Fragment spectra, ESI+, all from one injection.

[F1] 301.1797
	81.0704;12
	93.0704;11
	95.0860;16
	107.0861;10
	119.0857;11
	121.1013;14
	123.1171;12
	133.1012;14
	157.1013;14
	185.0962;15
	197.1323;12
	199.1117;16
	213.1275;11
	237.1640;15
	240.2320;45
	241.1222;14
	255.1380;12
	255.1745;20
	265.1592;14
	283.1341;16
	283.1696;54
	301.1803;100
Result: Fragments: 283.1696 C19H23O2+, 255.1745 C18H23O+, 237.1640 C18H21+, 199.1117 C14H15O+, 185.0962 C13H13O+, 95.0860 C7H11+. Composition C19H25O3+; not identified further. Observed at 9.1 min.

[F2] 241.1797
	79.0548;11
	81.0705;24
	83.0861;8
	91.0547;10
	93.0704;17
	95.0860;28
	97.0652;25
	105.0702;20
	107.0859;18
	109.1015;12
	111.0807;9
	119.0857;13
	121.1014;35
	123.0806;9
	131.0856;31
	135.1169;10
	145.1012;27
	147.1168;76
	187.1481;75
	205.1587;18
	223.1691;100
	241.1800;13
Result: Fragments: 223.1691 C14H23O2+, 187.1481 C14H19+, 147.1168 C11H15+, 131.0856 C10H11+, 97.0652 C6H9O+, 95.0860 C7H11+. Composition C14H25O3+; not identified further. Observed at 9.1 min.

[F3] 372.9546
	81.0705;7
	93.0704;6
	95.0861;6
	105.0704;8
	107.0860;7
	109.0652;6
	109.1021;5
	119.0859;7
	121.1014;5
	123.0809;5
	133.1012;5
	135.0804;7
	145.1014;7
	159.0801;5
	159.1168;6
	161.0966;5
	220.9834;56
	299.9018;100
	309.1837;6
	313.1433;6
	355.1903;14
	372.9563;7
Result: Fragments: 299.9018 C10H8Br2N+, 135.0804 C9H11O+, 119.0859 C9H11+, 107.0860 C8H11+, 105.0704 C8H9+, 81.0705 C6H9+. Ion C13H15Br2N2O+, likely [M+H]+ of C13H14Br2N2O; structure open. Likely class: Indoles and derivatives. Observed at 9.0 min.

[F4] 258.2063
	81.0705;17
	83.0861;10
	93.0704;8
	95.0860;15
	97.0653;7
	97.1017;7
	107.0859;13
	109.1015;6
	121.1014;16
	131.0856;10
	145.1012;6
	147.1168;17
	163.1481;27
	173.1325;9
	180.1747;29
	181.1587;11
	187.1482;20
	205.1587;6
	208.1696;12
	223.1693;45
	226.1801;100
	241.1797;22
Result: Peaks explained: 226.1801 C13H24NO2+, 223.1693 C14H23O2+, 180.1747 C12H22N+. Ion C14H28NO3+, likely [M+H]+ of C14H27NO3; structure open. Likely class: Fatty Acyls. Observed at 9.1 min.
Possible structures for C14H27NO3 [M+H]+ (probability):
COC(=O)CCCCCCCCCCCC(N)=O (in silico), p=0.09
14-amino-14-oxotetradecanoic acid, NC(=O)CCCCCCCCCCCCC(=O)O (in silico), p=0.03
something else, p=0.88

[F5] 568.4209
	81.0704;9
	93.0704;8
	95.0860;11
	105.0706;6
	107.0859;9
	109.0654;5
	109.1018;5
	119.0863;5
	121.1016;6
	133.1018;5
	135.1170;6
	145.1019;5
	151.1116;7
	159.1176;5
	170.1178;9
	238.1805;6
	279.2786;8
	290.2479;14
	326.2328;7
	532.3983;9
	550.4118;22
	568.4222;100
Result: Peaks explained: 550.4118 C32H56NO6+, 290.2479 C19H32NO+, 170.1178 C9H16NO2+, 95.0860 C7H11+. Composition C32H58NO7+; not identified further. Observed at 9.1 min.

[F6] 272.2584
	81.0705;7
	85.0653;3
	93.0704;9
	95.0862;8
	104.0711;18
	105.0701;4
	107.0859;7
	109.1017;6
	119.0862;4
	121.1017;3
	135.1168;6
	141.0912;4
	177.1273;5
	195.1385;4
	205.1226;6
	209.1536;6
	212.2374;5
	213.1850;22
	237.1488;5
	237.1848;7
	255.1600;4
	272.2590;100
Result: Main product ions: 213.1850 C13H25O2+, 104.0711 C4H10NO2+, 95.0862 C7H11+, 93.0704 C7H9+. Composition C16H34NO2+; not identified further. Observed at 9.1 min.

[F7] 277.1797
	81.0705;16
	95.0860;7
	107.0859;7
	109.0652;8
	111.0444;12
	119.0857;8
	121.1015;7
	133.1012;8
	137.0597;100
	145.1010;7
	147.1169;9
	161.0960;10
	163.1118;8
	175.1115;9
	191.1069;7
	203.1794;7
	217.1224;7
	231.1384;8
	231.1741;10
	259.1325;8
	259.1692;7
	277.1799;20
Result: Composition C17H25O3+; not identified further. Observed at 8.9 min.

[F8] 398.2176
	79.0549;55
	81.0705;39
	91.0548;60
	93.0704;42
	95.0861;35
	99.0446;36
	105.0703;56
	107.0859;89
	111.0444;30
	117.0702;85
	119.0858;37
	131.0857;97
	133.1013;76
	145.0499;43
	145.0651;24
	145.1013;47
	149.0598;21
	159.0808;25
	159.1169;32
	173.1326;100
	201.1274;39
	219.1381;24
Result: Fragments: 173.1326 C13H17+, 131.0857 C10H11+. Ion C20H32NO7+, likely [M+NH4]+ of C20H28O7; structure open. Observed at 9.0 min.

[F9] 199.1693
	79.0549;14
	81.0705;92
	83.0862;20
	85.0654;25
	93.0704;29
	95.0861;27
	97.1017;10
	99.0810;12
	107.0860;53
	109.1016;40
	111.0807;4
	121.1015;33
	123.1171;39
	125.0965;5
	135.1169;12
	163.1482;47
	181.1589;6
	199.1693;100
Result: Assigned ions: 163.1482 C12H19+, 109.1016 C8H13+, 107.0860 C8H11+, 81.0705 C6H9+. Composition C12H23O2+; not identified further. Observed at 8.9 min.

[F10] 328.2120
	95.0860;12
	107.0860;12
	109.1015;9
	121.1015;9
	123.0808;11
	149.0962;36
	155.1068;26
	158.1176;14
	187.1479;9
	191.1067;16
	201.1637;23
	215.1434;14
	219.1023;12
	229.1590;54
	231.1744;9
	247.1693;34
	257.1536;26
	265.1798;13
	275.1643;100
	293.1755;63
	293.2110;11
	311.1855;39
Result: Fragments: 293.1755 C17H25O4+, 275.1643 C17H23O3+. Composition C17H30NO5+; not identified further. Observed at 9.0 min.

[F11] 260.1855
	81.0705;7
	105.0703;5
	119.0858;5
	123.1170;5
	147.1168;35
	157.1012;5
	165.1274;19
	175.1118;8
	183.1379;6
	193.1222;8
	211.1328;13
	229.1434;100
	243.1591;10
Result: Peaks explained: 229.1434 C12H21O4+, 165.1274 C11H17O+, 147.1168 C11H15+. Composition C13H26NO4+; not identified further. Observed at 8.9 min.

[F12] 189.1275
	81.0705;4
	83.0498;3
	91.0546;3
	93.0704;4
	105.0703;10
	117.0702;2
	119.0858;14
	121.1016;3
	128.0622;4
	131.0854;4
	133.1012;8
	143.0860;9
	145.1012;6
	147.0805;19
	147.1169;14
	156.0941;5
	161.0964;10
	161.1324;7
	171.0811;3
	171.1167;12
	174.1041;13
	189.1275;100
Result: Peaks explained: 171.1167 C13H15+, 161.0964 C11H13O+, 147.1169 C11H15+, 147.0805 C10H11O+, 119.0858 C9H11+, 105.0703 C8H9+. Composition C13H17O+; not identified further. Observed at 9.0 min.

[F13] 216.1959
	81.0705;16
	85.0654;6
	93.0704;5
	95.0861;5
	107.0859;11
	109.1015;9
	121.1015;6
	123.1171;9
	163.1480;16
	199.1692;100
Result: Fragment formulas: 199.1692 C12H23O2+, 163.1480 C12H19+, 107.0859 C8H11+, 81.0705 C6H9+. Composition C12H26NO2+; not identified further. Likely class: Organooxygen compounds. Observed at 8.8 min.

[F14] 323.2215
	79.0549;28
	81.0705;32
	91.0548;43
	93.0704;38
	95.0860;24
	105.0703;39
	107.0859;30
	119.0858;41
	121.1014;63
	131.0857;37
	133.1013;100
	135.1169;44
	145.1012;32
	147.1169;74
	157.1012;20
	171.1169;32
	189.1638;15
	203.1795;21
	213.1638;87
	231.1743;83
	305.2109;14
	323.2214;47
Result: Main product ions: 213.1638 C16H21+, 147.1169 C11H15+, 135.1169 C10H15+. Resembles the [M+H]+ spectrum of Dihydrotestosterone (CC12CCC3C(CCC4CC(=O)CCC43C)C1CCC2O, m/z 291.2319); the precursor differs by +O2. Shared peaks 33, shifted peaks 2. Formula C19H30O4, [M+H]+. Treat the relationship as a lead only. Observed at 9.2 min.

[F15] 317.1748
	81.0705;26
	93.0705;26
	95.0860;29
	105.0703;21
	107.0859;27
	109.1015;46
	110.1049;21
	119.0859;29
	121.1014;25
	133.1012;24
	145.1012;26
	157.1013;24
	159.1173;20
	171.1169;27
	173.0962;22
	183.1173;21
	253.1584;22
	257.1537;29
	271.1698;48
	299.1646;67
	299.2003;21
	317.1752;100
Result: Fragments: 299.1646 C19H23O3+, 271.1698 C18H23O2+, 109.1015 C8H13+, 95.0860 C7H11+. Composition C19H25O4+; not identified further. Observed at 9.0 min.

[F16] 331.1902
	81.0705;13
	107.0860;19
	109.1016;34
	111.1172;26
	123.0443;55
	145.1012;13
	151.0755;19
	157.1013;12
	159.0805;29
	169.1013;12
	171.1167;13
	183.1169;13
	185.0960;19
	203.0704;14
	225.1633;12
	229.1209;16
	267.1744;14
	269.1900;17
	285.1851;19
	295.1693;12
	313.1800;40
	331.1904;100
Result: Peaks explained: 313.1800 C20H25O3+, 159.0805 C11H11O+, 123.0443 C7H7O2+, 109.1016 C8H13+. Composition C20H27O4+; not identified further. Observed at 8.9 min.

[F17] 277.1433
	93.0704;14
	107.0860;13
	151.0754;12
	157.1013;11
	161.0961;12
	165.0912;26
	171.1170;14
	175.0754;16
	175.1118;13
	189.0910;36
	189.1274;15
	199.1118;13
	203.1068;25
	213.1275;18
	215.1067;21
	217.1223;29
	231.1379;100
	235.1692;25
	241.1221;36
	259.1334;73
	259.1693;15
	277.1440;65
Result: Main product ions: 259.1334 C16H19O3+, 231.1379 C15H19O2+. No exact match. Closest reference: Terrecyclic Acid, C=C1C(=O)CC2C3CCC(C(=O)O)C12CC3(C)C ([M+H]+ 249.1485), shifted by +27.9949 (+CO). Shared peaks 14, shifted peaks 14. So [M+H]+ of C16H20O4. Treat the relationship as a lead only. Observed at 9.0 min.

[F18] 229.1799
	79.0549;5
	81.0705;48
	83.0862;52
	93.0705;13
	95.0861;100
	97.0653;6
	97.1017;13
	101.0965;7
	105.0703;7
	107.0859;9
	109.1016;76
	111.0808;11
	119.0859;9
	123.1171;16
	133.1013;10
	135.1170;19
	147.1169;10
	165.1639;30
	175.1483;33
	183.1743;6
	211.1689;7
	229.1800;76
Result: Fragment formulas: 109.1016 C8H13+, 95.0861 C7H11+. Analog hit: Brassylic acid | O=C(O)CCCCCCCCCCCC(=O)O | [M+H-H2O]+ | delta +2.0157 | +H2. (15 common, 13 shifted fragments) That gives C13H25O3+. Probably two more hydrogens (a reduced form); the site is not known. The scaffold is a hypothesis. Observed at 9.1 min.

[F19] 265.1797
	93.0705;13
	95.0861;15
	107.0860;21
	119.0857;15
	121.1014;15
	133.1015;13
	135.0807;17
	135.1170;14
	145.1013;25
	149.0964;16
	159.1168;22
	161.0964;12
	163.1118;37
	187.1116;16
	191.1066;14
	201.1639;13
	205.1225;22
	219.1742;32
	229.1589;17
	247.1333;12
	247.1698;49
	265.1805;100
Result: Peaks explained: 247.1698 C16H23O2+, 219.1742 C15H23O+, 205.1225 C13H17O2+, 163.1118 C11H15O+, 159.1168 C12H15+, 107.0860 C8H11+. Composition C16H25O3+; not identified further. Observed at 9.1 min.

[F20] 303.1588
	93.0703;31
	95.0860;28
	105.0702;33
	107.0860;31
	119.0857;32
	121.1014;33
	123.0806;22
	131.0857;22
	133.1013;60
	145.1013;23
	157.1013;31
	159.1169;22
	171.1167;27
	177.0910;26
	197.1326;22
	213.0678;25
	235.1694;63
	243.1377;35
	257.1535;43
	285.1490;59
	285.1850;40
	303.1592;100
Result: Peaks explained: 285.1490 C18H21O3+, 257.1535 C17H21O2+, 119.0857 C9H11+, 105.0702 C8H9+. Composition C18H23O4+; not identified further. Observed at 8.9 min.

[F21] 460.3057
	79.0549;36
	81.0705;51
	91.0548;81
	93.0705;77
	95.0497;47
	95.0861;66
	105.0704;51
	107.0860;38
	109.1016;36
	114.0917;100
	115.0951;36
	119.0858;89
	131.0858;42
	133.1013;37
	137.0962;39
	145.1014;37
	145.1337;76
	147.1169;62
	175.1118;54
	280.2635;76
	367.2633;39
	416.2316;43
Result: Fragment formulas: 119.0858 C9H11+, 114.0917 C6H12NO+, 93.0705 C7H9+, 91.0548 C7H7+. Composition C27H42NO5+; not identified further. Observed at 9.1 min.

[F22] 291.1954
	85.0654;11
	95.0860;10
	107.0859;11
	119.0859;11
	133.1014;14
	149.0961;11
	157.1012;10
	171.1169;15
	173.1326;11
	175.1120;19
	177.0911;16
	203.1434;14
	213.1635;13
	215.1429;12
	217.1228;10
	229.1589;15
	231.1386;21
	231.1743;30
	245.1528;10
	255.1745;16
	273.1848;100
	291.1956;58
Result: Peaks explained: 273.1848 C18H25O2+, 231.1743 C16H23O+, 231.1386 C15H19O2+. Ion C18H27O3+, likely [M+H]+ of C18H26O3; structure open. Observed at 9.1 min.

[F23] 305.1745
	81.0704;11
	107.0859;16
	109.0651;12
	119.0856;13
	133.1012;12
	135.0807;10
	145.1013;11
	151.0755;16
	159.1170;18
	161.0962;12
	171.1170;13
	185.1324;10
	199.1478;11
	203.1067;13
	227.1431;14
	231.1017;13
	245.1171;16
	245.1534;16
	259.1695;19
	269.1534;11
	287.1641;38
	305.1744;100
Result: Peaks explained: 287.1641 C18H23O3+, 259.1695 C17H23O2+, 245.1534 C16H21O2+, 245.1171 C15H17O3+, 159.1170 C12H15+, 107.0859 C8H11+. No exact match. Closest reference: parthenolide, C=C1C(=O)OC2C1CCC(C)=CCCC1(C)OC21 ([M+H]+ 249.1485), shifted by +56.0262 (+C3H4O). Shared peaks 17, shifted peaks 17. Formula C18H24O4, [M+H]+. The link is tentative. Observed at 8.9 min.

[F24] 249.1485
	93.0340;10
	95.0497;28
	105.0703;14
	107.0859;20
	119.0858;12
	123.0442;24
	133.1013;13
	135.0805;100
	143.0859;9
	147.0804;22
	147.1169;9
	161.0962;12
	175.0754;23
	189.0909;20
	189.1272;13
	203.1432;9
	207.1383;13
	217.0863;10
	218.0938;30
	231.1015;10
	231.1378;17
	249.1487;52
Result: Fragment formulas: 135.0805 C9H11O+, 95.0497 C6H7O+. Composition C15H21O3+; not identified further. Observed at 8.8 min.

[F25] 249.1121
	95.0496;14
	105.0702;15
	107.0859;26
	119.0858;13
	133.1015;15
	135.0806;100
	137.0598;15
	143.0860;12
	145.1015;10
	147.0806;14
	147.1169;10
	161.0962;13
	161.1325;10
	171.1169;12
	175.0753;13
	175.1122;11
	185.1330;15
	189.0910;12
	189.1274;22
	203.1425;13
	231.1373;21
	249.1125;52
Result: Fragment formulas: 137.0598 C8H9O2+, 135.0806 C9H11O+, 107.0859 C8H11+, 105.0702 C8H9+. Composition C14H17O4+; not identified further. Observed at 8.9 min.

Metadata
Source given for the study: environmental samples
MS platform: Q Exactive
Study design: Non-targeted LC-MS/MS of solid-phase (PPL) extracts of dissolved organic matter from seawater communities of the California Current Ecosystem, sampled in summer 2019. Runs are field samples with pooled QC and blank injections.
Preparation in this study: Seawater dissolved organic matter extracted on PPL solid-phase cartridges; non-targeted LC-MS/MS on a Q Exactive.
Extract: PPL solid-phase extraction
Setting: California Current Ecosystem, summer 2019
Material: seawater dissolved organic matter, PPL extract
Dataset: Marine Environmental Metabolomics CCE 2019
